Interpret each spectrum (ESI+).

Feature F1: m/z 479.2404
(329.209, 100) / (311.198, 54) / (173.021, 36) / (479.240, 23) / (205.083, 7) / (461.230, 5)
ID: Ion C27H36NaO6+, likely [M+Na]+ of C27H36O6; structure open. Class: Prenol lipids. Estimated probability 0.94. RT 329 s.
Possible structures for C27H36O6 [M+Na]+ (probability): Asiaticusinol C, C=C(CCC=C(C)CCC=C(C)C(=O)O)C(O)CCC(C)=CCc1cc(C(=O)O)ccc1O, p=0.07 | Asiaticusinol B, CC(=CCc1cc(C(=O)O)ccc1O)CC=CC(C)(O)CCC=C(C)CCC=C(C)C(=O)O, p=0.05 | CC(C)=CCCC(=CC(O)CC(C)=CCCC(C)=CCc1cc(C(=O)O)ccc1O)C(=O)O (in silico), p=0.03 | not listed, p=0.85
Fragment ions: 173.021 = C8H6NaO3+ | 205.083 = C10H14NaO3+ | 311.198 = C19H28NaO2+ | 329.209 = C19H30NaO3+ | 461.230 = C27H34NaO5+ (H2O lost) | 479.240 = precursor

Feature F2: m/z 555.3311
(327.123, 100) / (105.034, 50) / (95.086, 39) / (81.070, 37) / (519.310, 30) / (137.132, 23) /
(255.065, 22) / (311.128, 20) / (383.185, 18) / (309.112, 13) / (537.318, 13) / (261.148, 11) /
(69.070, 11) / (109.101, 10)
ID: Best ion formula, uncertain: C33H47O7+. Estimated probability 0.83. RT 342 s.
Fragment ions: 69.070 = C5H9+ | 81.070 = C6H9+ | 95.086 = C7H11+ | 105.034 = C7H5O+ | 109.101 = C8H13+ | 137.132 = C10H17+ | 255.065 = C15H11O4+ | 261.148 = C16H21O3+ | 309.112 = C19H17O4+ | 311.128 = C19H19O4+ | 327.123 = C19H19O5+ | 383.185 = C23H27O5+ | 519.310 = C33H43O5+ (2 H2O lost)

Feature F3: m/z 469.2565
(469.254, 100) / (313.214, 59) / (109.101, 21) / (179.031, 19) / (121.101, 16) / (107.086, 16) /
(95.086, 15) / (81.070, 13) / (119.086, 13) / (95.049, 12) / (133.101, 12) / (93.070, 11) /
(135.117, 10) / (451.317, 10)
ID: Composition C26H38NaO6+; not identified further. Another ion of the same compound would help confirm this. Estimated probability 0.91. RT 331 s.
Fragment ions: 81.070 = C6H9+ | 93.070 = C7H9+ | 95.049 = C6H7O+ | 95.086 = C7H11+ | 107.086 = C8H11+ | 109.101 = C8H13+ | 119.086 = C9H11+ | 179.031 = C7H8NaO4+ | 313.214 = C19H30NaO2+ | 469.254 = precursor

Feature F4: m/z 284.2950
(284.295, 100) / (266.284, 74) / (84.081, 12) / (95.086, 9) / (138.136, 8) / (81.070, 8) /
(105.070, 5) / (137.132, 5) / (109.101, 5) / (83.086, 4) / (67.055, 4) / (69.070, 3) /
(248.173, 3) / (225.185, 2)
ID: Ion C18H38NO+, likely [M+H]+ of C18H37NO; structure open. Estimated probability 0.94. RT 311 s.
Fragment ions: 67.055 = C5H7+ | 69.070 = C5H9+ | 81.070 = C6H9+ | 83.086 = C6H11+ | 84.081 = C5H10N+ | 95.086 = C7H11+ | 109.101 = C8H13+ | 137.132 = C10H17+ | 266.284 = C18H36N+ (H2O lost) | 284.295 = precursor

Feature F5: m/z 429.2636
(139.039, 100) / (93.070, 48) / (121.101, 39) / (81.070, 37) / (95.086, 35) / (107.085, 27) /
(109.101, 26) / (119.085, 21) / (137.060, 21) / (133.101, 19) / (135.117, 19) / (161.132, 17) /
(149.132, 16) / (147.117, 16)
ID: Composition C26H37O5+; not identified further. Estimated probability 1.00. RT 330 s.
Fragment ions: 81.070 = C6H9+ | 93.070 = C7H9+ | 95.086 = C7H11+ | 107.085 = C8H11+ | 109.101 = C8H13+ | 119.085 = C9H11+ | 137.060 = C8H9O2+ | 139.039 = C7H7O3+ | 147.117 = C11H15+ | 149.132 = C11H17+ | 161.132 = C12H17+

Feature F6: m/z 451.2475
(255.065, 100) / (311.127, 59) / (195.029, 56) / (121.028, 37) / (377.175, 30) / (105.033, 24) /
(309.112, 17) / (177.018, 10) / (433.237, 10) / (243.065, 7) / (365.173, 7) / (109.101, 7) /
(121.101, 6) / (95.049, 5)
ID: Composition C28H35O5+; not identified further. Class: Benzene and substituted derivatives. Estimated probability 0.99. RT 343 s.
Fragment ions: 95.049 = C6H7O+ | 105.033 = C7H5O+ | 109.101 = C8H13+ | 121.028 = C7H5O2+ | 177.018 = C9H5O4+ | 195.029 = C9H7O5+ | 243.065 = C14H11O4+ | 255.065 = C15H11O4+ | 309.112 = C19H17O4+ | 311.127 = C19H19O4+ | 377.175 = C24H25O4+ (C4H10O lost) | 433.237 = C28H33O4+ (H2O lost)

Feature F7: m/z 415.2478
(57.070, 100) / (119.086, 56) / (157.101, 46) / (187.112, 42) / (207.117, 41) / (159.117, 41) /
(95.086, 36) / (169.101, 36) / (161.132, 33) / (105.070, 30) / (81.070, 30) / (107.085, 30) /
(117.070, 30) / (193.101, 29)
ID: Composition C25H35O5+; not identified further. Estimated probability 0.91. RT 330 s.
Fragment ions: 57.070 = C4H9+ | 81.070 = C6H9+ | 95.086 = C7H11+ | 105.070 = C8H9+ | 107.085 = C8H11+ | 117.070 = C9H9+ | 119.086 = C9H11+ | 157.101 = C12H13+ | 161.132 = C12H17+ | 169.101 = C13H13+ | 187.112 = C13H15O+ | 193.101 = C15H13+ | 207.117 = C16H15+

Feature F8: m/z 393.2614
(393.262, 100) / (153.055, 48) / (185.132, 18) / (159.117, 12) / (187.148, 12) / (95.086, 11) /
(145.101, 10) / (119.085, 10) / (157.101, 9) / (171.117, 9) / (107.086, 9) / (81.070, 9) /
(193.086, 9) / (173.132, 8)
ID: Composition C21H38NaO5+; not identified further. Another ion of the same compound would help confirm this. Estimated probability 0.92. RT 329 s.
Fragment ions: 81.070 = C6H9+ | 95.086 = C7H11+ | 107.086 = C8H11+ | 119.085 = C9H11+ | 153.055 = C8H9O3+ | 157.101 = C12H13+ | 171.117 = C13H15+ | 173.132 = C13H17+ | 185.132 = C14H17+ | 187.148 = C14H19+ | 193.086 = C11H13O3+ | 393.262 = precursor

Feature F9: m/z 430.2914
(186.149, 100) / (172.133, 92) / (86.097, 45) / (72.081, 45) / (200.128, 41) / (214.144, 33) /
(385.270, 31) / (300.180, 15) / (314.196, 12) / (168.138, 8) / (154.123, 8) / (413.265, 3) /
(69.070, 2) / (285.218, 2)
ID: Ion C21H40N3O6+, likely [M+NH4]+ of C21H36N2O6; structure open. Class: Peptidomimetics. Estimated probability 0.96. RT 334 s.
Possible structures for C21H36N2O6 [M+NH4]+ (probability): CCC(C)C1NC(=O)C(C(C)C)OC(=O)C(C(C)C)NC(=O)C(C(C)C)OC1=O (in silico), p=0.12 | CC(C)CC1NC(=O)C(C(C)C)OC(=O)C(C(C)C)NC(=O)C(C(C)C)OC1=O (in silico), p=0.06 | not listed, p=0.82
Fragment ions: 72.081 = C4H10N+ | 86.097 = C5H12N+ | 154.123 = C9H16NO+ | 168.138 = C10H18NO+ | 172.133 = C9H18NO2+ | 186.149 = C10H20NO2+ | 200.128 = C10H18NO3+ | 214.144 = C11H20NO3+ | 300.180 = C15H26NO5+ | 314.196 = C16H28NO5+ | 385.270 = C20H37N2O5+ (CH3NO lost)

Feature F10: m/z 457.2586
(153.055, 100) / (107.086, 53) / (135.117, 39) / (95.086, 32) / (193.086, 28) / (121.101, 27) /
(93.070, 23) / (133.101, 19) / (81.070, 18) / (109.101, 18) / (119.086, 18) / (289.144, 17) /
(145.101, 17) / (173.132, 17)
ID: Composition C27H37O6+; not identified further. Estimated probability 0.98. RT 341 s.
Fragment ions: 81.070 = C6H9+ | 93.070 = C7H9+ | 95.086 = C7H11+ | 107.086 = C8H11+ | 109.101 = C8H13+ | 119.086 = C9H11+ | 153.055 = C8H9O3+ | 173.132 = C13H17+ | 193.086 = C11H13O3+ | 289.144 = C17H21O4+

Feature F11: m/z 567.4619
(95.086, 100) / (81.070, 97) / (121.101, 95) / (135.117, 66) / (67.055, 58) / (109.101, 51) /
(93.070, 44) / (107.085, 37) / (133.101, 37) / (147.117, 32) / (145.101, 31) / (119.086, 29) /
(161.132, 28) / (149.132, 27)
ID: Formula only (level 4): ion C34H63O6+; adduct uncertain. RT 331 s.
Fragment ions: 67.055 = C5H7+ | 81.070 = C6H9+ | 93.070 = C7H9+ | 95.086 = C7H11+ | 107.085 = C8H11+ | 109.101 = C8H13+ | 119.086 = C9H11+ | 147.117 = C11H15+ | 149.132 = C11H17+ | 161.132 = C12H17+

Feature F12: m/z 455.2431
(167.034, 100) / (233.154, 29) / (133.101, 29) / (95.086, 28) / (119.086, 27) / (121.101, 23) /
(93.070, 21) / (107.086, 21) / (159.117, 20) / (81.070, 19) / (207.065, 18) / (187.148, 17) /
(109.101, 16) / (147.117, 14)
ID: Best ion formula, uncertain: C27H35O6+. Estimated probability 0.89. RT 310 s.
Fragment ions: 81.070 = C6H9+ | 93.070 = C7H9+ | 95.086 = C7H11+ | 107.086 = C8H11+ | 109.101 = C8H13+ | 119.086 = C9H11+ | 147.117 = C11H15+ | 167.034 = C8H7O4+ | 187.148 = C14H19+ | 207.065 = C11H11O4+ | 233.154 = C15H21O2+

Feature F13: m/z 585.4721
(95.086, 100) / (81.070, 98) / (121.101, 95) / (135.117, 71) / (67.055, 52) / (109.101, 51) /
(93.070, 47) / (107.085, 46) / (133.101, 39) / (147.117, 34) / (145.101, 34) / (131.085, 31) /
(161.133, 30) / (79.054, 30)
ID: Level 4: C34H64O7 | [M+H]+. RT 331 s.
Fragment ions: 67.055 = C5H7+ | 79.054 = C6H7+ | 81.070 = C6H9+ | 93.070 = C7H9+ | 95.086 = C7H11+ | 107.085 = C8H11+ | 109.101 = C8H13+ | 131.085 = C10H11+ | 147.117 = C11H15+ | 161.133 = C12H17+

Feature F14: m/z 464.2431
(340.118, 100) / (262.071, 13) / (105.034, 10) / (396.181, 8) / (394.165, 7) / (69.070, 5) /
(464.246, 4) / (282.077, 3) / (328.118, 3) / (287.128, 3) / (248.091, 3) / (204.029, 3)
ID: Composition C28H34NO5+; not identified further. Estimated probability 0.91. RT 338 s.
Fragment ions: 69.070 = C5H9+ | 105.034 = C7H5O+ | 262.071 = C13H12NO5+ | 340.118 = C19H18NO5+ | 394.165 = C23H24NO5+ (C5H10 lost) | 396.181 = C23H26NO5+ (C5H8 lost) | 464.246 = precursor

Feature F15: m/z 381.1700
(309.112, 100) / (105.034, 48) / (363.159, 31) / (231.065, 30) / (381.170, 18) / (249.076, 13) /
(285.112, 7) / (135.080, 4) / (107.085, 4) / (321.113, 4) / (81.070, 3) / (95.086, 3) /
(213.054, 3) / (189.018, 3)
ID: Composition C23H25O5+; not identified further. Class: Benzene and substituted derivatives. Estimated probability 1.00. RT 323 s.
Fragment ions: 105.034 = C7H5O+ | 231.065 = C13H11O4+ | 249.076 = C13H13O5+ | 285.112 = C17H17O4+ (C6H8O lost) | 309.112 = C19H17O4+ (C4H8O lost) | 363.159 = C23H23O4+ (H2O lost) | 381.170 = precursor

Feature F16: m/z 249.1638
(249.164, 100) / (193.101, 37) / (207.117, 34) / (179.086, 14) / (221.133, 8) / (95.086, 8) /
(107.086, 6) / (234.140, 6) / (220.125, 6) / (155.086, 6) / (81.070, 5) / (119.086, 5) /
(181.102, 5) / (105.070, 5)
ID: Composition C19H21+; not identified further. Estimated probability 0.99. RT 315 s.
Fragment ions: 81.070 = C6H9+ | 95.086 = C7H11+ | 105.070 = C8H9+ | 107.086 = C8H11+ | 119.086 = C9H11+ | 155.086 = C12H11+ (C7H10 lost) | 179.086 = C14H11+ (C5H10 lost) | 181.102 = C14H13+ (C5H8 lost) | 193.101 = C15H13+ (C4H8 lost) | 207.117 = C16H15+ (C3H6 lost) | 220.125 = C17H16+• | 221.133 = C17H17+ (C2H4 lost) | 234.140 = C18H18+• | 249.164 = precursor

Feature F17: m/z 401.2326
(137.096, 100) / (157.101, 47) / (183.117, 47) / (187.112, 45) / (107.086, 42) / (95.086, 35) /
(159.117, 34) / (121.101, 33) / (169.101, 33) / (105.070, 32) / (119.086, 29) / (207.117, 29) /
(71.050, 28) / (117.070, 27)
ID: Composition C24H33O5+; not identified further. Estimated probability 1.00. RT 313 s.
Fragment ions: 71.050 = C4H7O+ | 95.086 = C7H11+ | 105.070 = C8H9+ | 107.086 = C8H11+ | 117.070 = C9H9+ | 119.086 = C9H11+ | 137.096 = C9H13O+ | 157.101 = C12H13+ | 169.101 = C13H13+ | 183.117 = C14H15+ | 187.112 = C13H15O+ | 207.117 = C16H15+

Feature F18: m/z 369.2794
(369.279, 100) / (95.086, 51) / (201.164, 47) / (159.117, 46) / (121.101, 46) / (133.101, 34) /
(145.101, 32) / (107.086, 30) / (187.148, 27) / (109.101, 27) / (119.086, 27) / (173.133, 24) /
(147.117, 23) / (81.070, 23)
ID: Composition C25H37O2+; not identified further. Estimated probability 0.96. RT 324 s.
Fragment ions: 81.070 = C6H9+ | 95.086 = C7H11+ | 107.086 = C8H11+ | 109.101 = C8H13+ | 119.086 = C9H11+ | 147.117 = C11H15+ | 173.133 = C13H17+ | 187.148 = C14H19+ | 201.164 = C15H21+ | 369.279 = precursor

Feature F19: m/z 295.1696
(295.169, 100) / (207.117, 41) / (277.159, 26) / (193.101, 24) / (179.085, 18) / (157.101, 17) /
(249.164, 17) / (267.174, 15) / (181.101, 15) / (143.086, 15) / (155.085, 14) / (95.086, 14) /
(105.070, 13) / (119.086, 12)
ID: Composition C20H23O2+; not identified further. Class: Prenol lipids. Estimated probability 1.00. RT 313 s.
Fragment ions: 95.086 = C7H11+ | 105.070 = C8H9+ | 119.086 = C9H11+ | 143.086 = C11H11+ | 155.085 = C12H11+ | 157.101 = C12H13+ | 179.085 = C14H11+ | 181.101 = C14H13+ | 193.101 = C15H13+ | 207.117 = C16H15+ (C4H8O2 lost) | 249.164 = C19H21+ (CH2O2 lost) | 267.174 = C19H23O+ (CO lost) | 277.159 = C20H21O+ (H2O lost) | 295.169 = precursor

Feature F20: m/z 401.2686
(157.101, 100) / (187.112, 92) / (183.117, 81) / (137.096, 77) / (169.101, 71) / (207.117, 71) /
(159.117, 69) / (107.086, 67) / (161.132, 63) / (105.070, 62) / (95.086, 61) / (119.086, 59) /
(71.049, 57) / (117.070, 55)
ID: Ion C25H37O4+, likely [M+H]+ of C25H36O4; structure open. Estimated probability 0.84. RT 314 s.
Possible structures for C25H36O4 [M+H]+ (probability): Cyclocitrinol, CC(O)C=CC(C)(O)C1CCC2C3=CC(=O)C4CC(=CCC(O)C4)C3CCC21C, p=0.16 | Isocyclocitrinol B, CC=CC(O)C(C)(O)C1CCC2C3=CC(=O)C4CC(=CCC(O)C4)C3CCC21C, p=0.10 | Neocyclocitrinol C, CC(=CC(O)C(C)O)C1CCC2C3=CC(=O)C4CC(=CCC(O)C4)C3CCC12C, p=0.07 | not listed, p=0.67
Fragment ions: 71.049 = C4H7O+ | 95.086 = C7H11+ | 105.070 = C8H9+ | 107.086 = C8H11+ | 117.070 = C9H9+ | 119.086 = C9H11+ | 137.096 = C9H13O+ | 157.101 = C12H13+ | 161.132 = C12H17+ | 169.101 = C13H13+ | 183.117 = C14H15+ | 187.112 = C13H15O+ | 207.117 = C16H15+

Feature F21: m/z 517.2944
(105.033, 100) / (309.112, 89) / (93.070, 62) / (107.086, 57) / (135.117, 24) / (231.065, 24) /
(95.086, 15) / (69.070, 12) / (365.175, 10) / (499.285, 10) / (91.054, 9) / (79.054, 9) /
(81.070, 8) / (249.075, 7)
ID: Composition C33H41O5+; not identified further. Estimated probability 0.93. RT 345 s.
Fragment ions: 69.070 = C5H9+ | 79.054 = C6H7+ | 81.070 = C6H9+ | 91.054 = C7H7+ | 93.070 = C7H9+ | 95.086 = C7H11+ | 105.033 = C7H5O+ | 107.086 = C8H11+ | 231.065 = C13H11O4+ | 249.075 = C13H13O5+ | 309.112 = C19H17O4+ | 365.175 = C23H25O4+ | 499.285 = C33H39O4+ (H2O lost)

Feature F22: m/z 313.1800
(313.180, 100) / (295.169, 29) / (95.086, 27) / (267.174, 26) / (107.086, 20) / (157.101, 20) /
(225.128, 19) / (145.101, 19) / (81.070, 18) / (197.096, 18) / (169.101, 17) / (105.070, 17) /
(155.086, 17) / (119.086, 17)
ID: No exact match. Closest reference: 7-hydroxy-1,4a-dimethyl-9-oxo-7-propan-2-yl-2,3,4,4b,5,6,10,10a-octahydrophenanthrene-1-carboxylic acid, CC(C)C1(O)C=C2C(=O)CC3C(C)(C(=O)O)CCCC3(C)C2CC1 ([M+H-H2O]+ 317.2111), shifted by -4.0313 (-H4). 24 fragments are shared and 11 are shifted. That gives C20H25O3+. The formula is firmer than the structure. RT 313 s.
Fragment ions: 81.070 = C6H9+ | 95.086 = C7H11+ | 105.070 = C8H9+ | 107.086 = C8H11+ | 119.086 = C9H11+ | 155.086 = C12H11+ | 157.101 = C12H13+ | 169.101 = C13H13+ | 197.096 = C14H13O+ | 267.174 = C19H23O+ (CH2O2 lost) | 295.169 = C20H23O2+ (H2O lost) | 313.180 = precursor

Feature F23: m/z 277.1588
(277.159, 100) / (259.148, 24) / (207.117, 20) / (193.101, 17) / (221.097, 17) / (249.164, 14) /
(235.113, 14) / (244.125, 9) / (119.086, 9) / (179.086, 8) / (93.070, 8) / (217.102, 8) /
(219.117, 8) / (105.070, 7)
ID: Composition C20H21O+; not identified further. Estimated probability 0.91. RT 314 s.
Fragment ions: 93.070 = C7H9+ | 105.070 = C8H9+ | 119.086 = C9H11+ | 179.086 = C14H11+ (C6H10O lost) | 193.101 = C15H13+ (C5H8O lost) | 207.117 = C16H15+ (C4H6O lost) | 217.102 = C17H13+ (C3H8O lost) | 219.117 = C17H15+ (C3H6O lost) | 235.113 = C17H15O+ (C3H6 lost) | 244.125 = C19H16+• | 249.164 = C19H21+ (CO lost) | 259.148 = C20H19+ (H2O lost) | 277.159 = precursor

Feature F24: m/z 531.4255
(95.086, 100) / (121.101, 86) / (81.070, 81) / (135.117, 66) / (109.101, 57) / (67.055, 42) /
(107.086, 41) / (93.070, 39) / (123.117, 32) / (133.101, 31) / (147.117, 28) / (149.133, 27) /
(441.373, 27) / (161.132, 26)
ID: Best ion formula, uncertain: C30H59O7+. Estimated probability 0.57. RT 315 s.
Fragment ions: 67.055 = C5H7+ | 81.070 = C6H9+ | 93.070 = C7H9+ | 95.086 = C7H11+ | 107.086 = C8H11+ | 109.101 = C8H13+ | 123.117 = C9H15+ | 147.117 = C11H15+ | 149.133 = C11H17+ | 161.132 = C12H17+ | 441.373 = C30H49O2+ (H10O5 lost)

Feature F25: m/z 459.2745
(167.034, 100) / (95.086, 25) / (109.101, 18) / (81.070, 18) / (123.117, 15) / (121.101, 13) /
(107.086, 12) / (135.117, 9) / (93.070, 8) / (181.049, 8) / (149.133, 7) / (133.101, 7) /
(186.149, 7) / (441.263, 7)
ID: Composition C27H39O6+; not identified further. Class: Prenol lipids. Estimated probability 0.98. RT 328 s.
Fragment ions: 81.070 = C6H9+ | 93.070 = C7H9+ | 95.086 = C7H11+ | 107.086 = C8H11+ | 109.101 = C8H13+ | 123.117 = C9H15+ | 149.133 = C11H17+ | 167.034 = C8H7O4+ | 181.049 = C9H9O4+ | 441.263 = C27H37O5+ (H2O lost)

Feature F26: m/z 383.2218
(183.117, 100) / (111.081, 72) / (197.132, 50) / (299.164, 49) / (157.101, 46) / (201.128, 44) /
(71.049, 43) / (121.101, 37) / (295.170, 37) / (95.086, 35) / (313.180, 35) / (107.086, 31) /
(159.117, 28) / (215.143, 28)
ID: Best ion formula, uncertain: C24H31O4+. Estimated probability 0.66. RT 314 s.
Fragment ions: 71.049 = C4H7O+ | 95.086 = C7H11+ | 107.086 = C8H11+ | 111.081 = C7H11O+ | 157.101 = C12H13+ | 183.117 = C14H15+ | 197.132 = C15H17+ | 201.128 = C14H17O+ | 215.143 = C15H19O+ | 295.170 = C20H23O2+ (C4H8O2 lost) | 299.164 = C19H23O3+ (C5H8O lost) | 313.180 = C20H25O3+ (C4H6O lost)

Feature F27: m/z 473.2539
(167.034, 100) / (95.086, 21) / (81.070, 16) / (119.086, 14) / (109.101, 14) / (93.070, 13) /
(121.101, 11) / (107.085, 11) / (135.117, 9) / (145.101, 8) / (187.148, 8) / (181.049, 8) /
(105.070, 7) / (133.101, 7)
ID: Composition C27H37O7+; not identified further. Class: Prenol lipids. Estimated probability 1.00. RT 342 s.
Fragment ions: 81.070 = C6H9+ | 93.070 = C7H9+ | 95.086 = C7H11+ | 105.070 = C8H9+ | 107.085 = C8H11+ | 109.101 = C8H13+ | 119.086 = C9H11+ | 167.034 = C8H7O4+ | 181.049 = C9H9O4+ | 187.148 = C14H19+

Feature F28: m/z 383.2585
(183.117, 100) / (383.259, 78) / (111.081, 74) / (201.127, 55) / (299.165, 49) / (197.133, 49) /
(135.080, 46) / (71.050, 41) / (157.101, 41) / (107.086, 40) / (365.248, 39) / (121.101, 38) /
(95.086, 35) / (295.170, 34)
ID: Composition C25H35O3+; not identified further. Estimated probability 0.98. RT 315 s.
Fragment ions: 71.050 = C4H7O+ | 95.086 = C7H11+ | 107.086 = C8H11+ | 111.081 = C7H11O+ | 135.080 = C9H11O+ | 157.101 = C12H13+ | 183.117 = C14H15+ | 197.133 = C15H17+ | 201.127 = C14H17O+ | 295.170 = C20H23O2+ (C5H12O lost) | 299.165 = C19H23O3+ (C6H12 lost) | 365.248 = C25H33O2+ (H2O lost) | 383.259 = precursor

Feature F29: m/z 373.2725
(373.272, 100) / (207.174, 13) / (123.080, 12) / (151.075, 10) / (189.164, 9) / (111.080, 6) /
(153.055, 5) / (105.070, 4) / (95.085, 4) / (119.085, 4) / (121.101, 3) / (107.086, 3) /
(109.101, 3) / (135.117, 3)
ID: Ion C22H38NaO3+; neutral C22H38O3, RDBE 4; structure open. RT 342 s.
Fragment ions: 95.085 = C7H11+ | 105.070 = C8H9+ | 107.086 = C8H11+ | 109.101 = C8H13+ | 111.080 = C7H11O+ | 119.085 = C9H11+ | 123.080 = C8H11O+ | 151.075 = C9H11O2+ | 153.055 = C8H9O3+ | 189.164 = C14H21+ | 207.174 = C14H23O+ | 373.272 = precursor

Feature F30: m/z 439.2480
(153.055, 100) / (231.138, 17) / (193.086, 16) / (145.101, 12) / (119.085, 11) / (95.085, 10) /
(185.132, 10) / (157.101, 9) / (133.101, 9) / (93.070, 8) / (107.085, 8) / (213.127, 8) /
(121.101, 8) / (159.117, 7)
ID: Composition C27H35O5+; not identified further. Estimated probability 1.00. RT 329 s.
Fragment ions: 93.070 = C7H9+ | 95.085 = C7H11+ | 107.085 = C8H11+ | 119.085 = C9H11+ | 153.055 = C8H9O3+ | 157.101 = C12H13+ | 185.132 = C14H17+ | 193.086 = C11H13O3+ | 213.127 = C15H17O+ | 231.138 = C15H19O2+

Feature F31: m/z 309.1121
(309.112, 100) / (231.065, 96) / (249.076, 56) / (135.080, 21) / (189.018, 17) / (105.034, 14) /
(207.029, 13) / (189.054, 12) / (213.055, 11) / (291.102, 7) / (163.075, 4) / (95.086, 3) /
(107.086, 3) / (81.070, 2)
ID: Ion C19H17O4+, likely [M+H]+ of C19H16O4; structure open. Estimated probability 0.99. RT 348 s.
Fragment ions: 105.034 = C7H5O+ | 135.080 = C9H11O+ | 163.075 = C10H11O2+ | 189.054 = C11H9O3+ | 213.055 = C13H9O3+ (C6H8O lost) | 231.065 = C13H11O4+ (C6H6 lost) | 291.102 = C19H15O3+ (H2O lost) | 309.112 = precursor

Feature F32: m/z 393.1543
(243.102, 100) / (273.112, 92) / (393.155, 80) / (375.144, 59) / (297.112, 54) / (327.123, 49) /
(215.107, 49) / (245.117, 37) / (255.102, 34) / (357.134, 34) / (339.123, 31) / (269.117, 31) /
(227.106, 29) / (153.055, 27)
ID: Composition C20H25O8+; not identified further. Estimated probability 0.98. RT 334 s.
Fragment ions: 153.055 = C8H9O3+ | 215.107 = C14H15O2+ | 227.106 = C15H15O2+ | 243.102 = C15H15O3+ | 245.117 = C15H17O3+ | 255.102 = C16H15O3+ | 269.117 = C17H17O3+ | 273.112 = C16H17O4+ | 297.112 = C18H17O4+ (C2H8O4 lost) | 327.123 = C19H19O5+ (CH6O3 lost) | 339.123 = C20H19O5+ (3 H2O lost) | 357.134 = C20H21O6+ (2 H2O lost) | 375.144 = C20H23O7+ (H2O lost) | 393.155 = precursor

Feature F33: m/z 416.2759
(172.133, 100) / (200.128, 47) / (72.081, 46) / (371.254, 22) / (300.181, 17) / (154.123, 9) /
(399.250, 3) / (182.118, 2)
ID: Ion C20H38N3O6+, likely [M+NH4]+ of C20H34N2O6; structure open. Class: Peptidomimetics. Estimated probability 0.92. RT 317 s.
Possible structures for C20H34N2O6 [M+NH4]+ (probability): CC(C)C1NC(=O)C(C(C)C)OC(=O)C(C(C)C)NC(=O)C(C(C)C)OC1=O (in silico), p=0.17 | not listed, p=0.83
Fragment ions: 72.081 = C4H10N+ | 154.123 = C9H16NO+ | 172.133 = C9H18NO2+ | 200.128 = C10H18NO3+ | 300.181 = C15H26NO5+ | 371.254 = C19H35N2O5+ (CH3NO lost)

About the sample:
Source given for the study: environmental samples
Instrument: Q Exactive
Sample: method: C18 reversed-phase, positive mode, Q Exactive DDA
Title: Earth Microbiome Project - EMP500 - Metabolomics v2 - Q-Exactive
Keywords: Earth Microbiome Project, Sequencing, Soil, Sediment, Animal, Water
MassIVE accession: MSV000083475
